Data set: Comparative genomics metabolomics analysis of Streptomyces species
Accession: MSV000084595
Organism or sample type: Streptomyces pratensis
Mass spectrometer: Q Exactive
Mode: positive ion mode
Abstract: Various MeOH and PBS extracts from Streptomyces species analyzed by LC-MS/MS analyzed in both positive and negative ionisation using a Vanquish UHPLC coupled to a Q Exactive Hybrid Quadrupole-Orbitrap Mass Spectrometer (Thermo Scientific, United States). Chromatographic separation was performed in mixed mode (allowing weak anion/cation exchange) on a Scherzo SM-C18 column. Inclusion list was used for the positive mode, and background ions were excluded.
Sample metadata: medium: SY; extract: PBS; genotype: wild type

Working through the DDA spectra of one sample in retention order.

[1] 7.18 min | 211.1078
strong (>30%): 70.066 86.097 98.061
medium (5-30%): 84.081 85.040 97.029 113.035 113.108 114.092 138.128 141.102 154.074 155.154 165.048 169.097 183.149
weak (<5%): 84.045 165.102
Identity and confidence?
Ion C10H15N2O3+, likely [M+H]+ of C10H14N2O3; structure open. Class: Carboxylic acids and derivatives. Estimated probability 0.93.
Possible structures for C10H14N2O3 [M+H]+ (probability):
  Cyclic-Pro-hyp, O=C1C2CC(O)CN2C(=O)C2CCCN12: 24%
  other: 76%
Assigned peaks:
  70.066 C4H8N+ (C6H7NO3 lost)
  84.045 C4H6NO+ (C6H9NO2 lost)
  84.081 C5H10N+ (C5H5NO3 lost)
  85.040 C3H5N2O+ (C7H10O2 lost)
  86.097 C5H12N+ (C5H3NO3 lost)
  97.029 C5H5O2+ (C5H10N2O lost)
  98.061 C5H8NO+ (C5H7NO2 lost)
  113.035 C4H5N2O2+ (C6H10O lost)
  113.108 C6H13N2+ (C4H2O3 lost)
  114.092 C6H12NO+ (C4H3NO2 lost)
  141.102 C7H13N2O+ (C3H2O2 lost)
  165.102 C9H13N2O+ (CH2O2 lost)
  169.097 C8H13N2O2+ (C2H2O lost)

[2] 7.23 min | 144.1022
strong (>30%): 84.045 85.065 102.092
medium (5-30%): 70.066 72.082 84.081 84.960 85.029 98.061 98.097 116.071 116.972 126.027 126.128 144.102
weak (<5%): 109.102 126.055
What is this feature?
Ion formula C7H14NO2+; adduct and structure open. Estimated probability 1.00.
Assigned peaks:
  70.066 C4H8N+ (C3H6O2 lost)
  72.082 C4H10N+ (C3H4O2 lost)
  84.045 C4H6NO+ (C3H8O lost)
  84.081 C5H10N+ (C2H4O2 lost)
  85.029 C4H5O2+ (C3H9N lost)
  85.065 C5H9O+ (C2H5NO lost)
  98.061 C5H8NO+ (C2H6O lost)
  98.097 C6H12N+ (CH2O2 lost)
  102.092 C5H12NO+ (C2H2O lost)
  116.071 C5H10NO2+ (C2H4 lost)
  144.102 C7H14NO2+ precursor

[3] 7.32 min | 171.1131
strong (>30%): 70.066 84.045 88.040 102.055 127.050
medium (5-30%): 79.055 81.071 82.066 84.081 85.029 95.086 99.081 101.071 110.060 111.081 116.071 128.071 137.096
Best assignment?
Ion formula C8H15N2O2+; adduct and structure open. Estimated probability 0.99.
Assigned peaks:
  70.066 C4H8N+ (C4H7NO2 lost)
  79.055 C6H7+ (C2H8N2O2 lost)
  81.071 C6H9+ (C2H6N2O2 lost)
  82.066 C5H8N+ (C3H7NO2 lost)
  84.045 C4H6NO+ (C4H9NO lost)
  84.081 C5H10N+ (C3H5NO2 lost)
  85.029 C4H5O2+ (C4H10N2 lost)
  88.040 C3H6NO2+ (C5H9N lost)
  95.086 C7H11+ (CH4N2O2 lost)
  99.081 C6H11O+ (C2H4N2O lost)
  101.071 C4H9N2O+ (C4H6O lost)
  102.055 C4H8NO2+ (C4H7N lost)
  110.060 C6H8NO+ (C2H7NO lost)
  111.081 C7H11O+ (CH4N2O lost)
  116.071 C5H10NO2+ (C3H5N lost)
  127.050 C5H7N2O2+ (C3H8 lost)
  128.071 C6H10NO2+ (C2H5N lost)

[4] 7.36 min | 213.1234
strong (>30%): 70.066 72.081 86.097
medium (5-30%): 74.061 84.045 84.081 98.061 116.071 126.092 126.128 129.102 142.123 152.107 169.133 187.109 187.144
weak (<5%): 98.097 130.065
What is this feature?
Ion formula C10H17N2O3+; adduct and structure open. Class: Carboxylic acids and derivatives. Estimated probability 0.98.
Assigned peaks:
  70.066 C4H8N+ (C6H9NO3 lost)
  72.081 C4H10N+ (C6H7NO3 lost)
  74.061 C3H8NO+ (C7H9NO2 lost)
  84.045 C4H6NO+ (C6H11NO2 lost)
  84.081 C5H10N+ (C5H7NO3 lost)
  86.097 C5H12N+ (C5H5NO3 lost)
  98.061 C5H8NO+ (C5H9NO2 lost)
  98.097 C6H12N+ (C4H5NO3 lost)
  116.071 C5H10NO2+ (C5H7NO lost)
  126.092 C7H12NO+ (C3H5NO2 lost)
  126.128 C8H16N+ (C2HNO3 lost)
  129.102 C6H13N2O+ (C4H4O2 lost)
  130.065 C9H8N+ (CH9NO3 lost)
  142.123 C8H16NO+ (C2HNO2 lost)
  152.107 C9H14NO+ (CH3NO2 lost)
  169.133 C9H17N2O+ (CO2 lost)
  187.109 C8H15N2O3+ (C2H2 lost)

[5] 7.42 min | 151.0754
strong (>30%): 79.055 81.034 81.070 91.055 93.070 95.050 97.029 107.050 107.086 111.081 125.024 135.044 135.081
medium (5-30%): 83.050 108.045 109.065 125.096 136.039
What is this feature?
The ion is best explained as C9H11O2+.
Assigned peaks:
  79.055 C6H7+ (C3H4O2 lost)
  81.034 C5H5O+ (C4H6O lost)
  81.070 C6H9+ (C3H2O2 lost)
  83.050 C5H7O+ (C4H4O lost)
  91.055 C7H7+ (C2H4O2 lost)
  93.070 C7H9+ (C2H2O2 lost)
  95.050 C6H7O+ (C3H4O lost)
  97.029 C5H5O2+ (C4H6 lost)
  107.050 C7H7O+ (C2H4O lost)
  107.086 C8H11+ (CO2 lost)
  109.065 C7H9O+ (C2H2O lost)
  135.044 C8H7O2+ (CH4 lost)

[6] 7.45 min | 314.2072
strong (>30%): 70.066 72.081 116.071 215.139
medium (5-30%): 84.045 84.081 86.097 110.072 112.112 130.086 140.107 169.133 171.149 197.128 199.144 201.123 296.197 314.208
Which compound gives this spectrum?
Ion C15H28N3O4+, likely [M+H]+ of C15H27N3O4; structure open. Estimated probability 0.96.
Possible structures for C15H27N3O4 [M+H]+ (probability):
  Val-Pro-Val, CC(C)C(N)C(=O)N1CCCC1C(=O)NC(C(=O)O)C(C)C: 22%
  Pro-Val-Val, CC(C)C(NC(=O)C(NC(=O)C1CCCN1)C(C)C)C(=O)O: 8%
  Val-Val-Pro, CC(C)C(N)C(=O)NC(C(=O)N1CCCC1C(=O)O)C(C)C: 6%
  other: 64%
Assigned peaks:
  70.066 C4H8N+
  72.081 C4H10N+
  84.045 C4H6NO+
  84.081 C5H10N+
  86.097 C5H12N+
  110.072 C5H8N3+
  112.112 C7H14N+
  116.071 C5H10NO2+ (C10H18N2O2 lost)
  130.086 C6H12NO2+ (C9H16N2O2 lost)
  140.107 C8H14NO+ (C7H14N2O3 lost)
  169.133 C9H17N2O+ (C6H11NO3 lost)
  171.149 C9H19N2O+ (C6H9NO3 lost)
  197.128 C10H17N2O2+ (C5H11NO2 lost)
  199.144 C10H19N2O2+ (C5H9NO2 lost)
  201.123 C9H17N2O3+ (C6H11NO lost)
  215.139 C10H19N2O3+ (C5H9NO lost)
  296.197 C15H26N3O3+ (H2O lost)
  314.208 C15H28N3O4+ precursor

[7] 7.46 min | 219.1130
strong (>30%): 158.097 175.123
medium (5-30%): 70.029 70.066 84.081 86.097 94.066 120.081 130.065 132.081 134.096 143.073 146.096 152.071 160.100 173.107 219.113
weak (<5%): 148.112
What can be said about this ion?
Ion formula C12H15N2O2+; adduct and structure open. Estimated probability 0.99.
Assigned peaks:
  70.029 C3H4NO+ (C9H11NO lost)
  70.066 C4H8N+ (C8H7NO2 lost)
  84.081 C5H10N+ (C7H5NO2 lost)
  94.066 C6H8N+ (C6H7NO2 lost)
  120.081 C8H10N+ (C4H5NO2 lost)
  130.065 C9H8N+ (C3H7NO2 lost)
  132.081 C9H10N+ (C3H5NO2 lost)
  134.096 C9H12N+ (C3H3NO2 lost)
  143.073 C10H9N+•
  146.096 C10H12N+ (C2H3NO2 lost)
  148.112 C10H14N+ (C2HNO2 lost)
  152.071 C8H10NO2+ (C4H5N lost)
  158.097 C11H12N+ (CH3NO2 lost)
  173.107 C11H13N2+ (CH2O2 lost)
  175.123 C11H15N2+ (CO2 lost)
  219.113 C12H15N2O2+ precursor

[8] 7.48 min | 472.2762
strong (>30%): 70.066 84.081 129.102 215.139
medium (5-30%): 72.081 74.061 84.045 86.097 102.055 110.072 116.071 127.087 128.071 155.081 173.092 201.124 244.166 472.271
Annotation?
Ion C21H38N5O7+, likely [M+H]+ of C21H37N5O7; structure open. Estimated probability 0.93.
Assigned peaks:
  70.066 C4H8N+
  72.081 C4H10N+
  74.061 C3H8NO+
  84.045 C4H6NO+
  84.081 C5H10N+
  86.097 C5H12N+
  102.055 C4H8NO2+
  110.072 C5H8N3+
  116.071 C5H10NO2+
  127.087 C6H11N2O+
  128.071 C6H10NO2+
  129.102 C6H13N2O+
  155.081 C7H11N2O2+
  173.092 C7H13N2O3+
  201.124 C9H17N2O3+
  215.139 C10H19N2O3+
  244.166 C11H22N3O3+
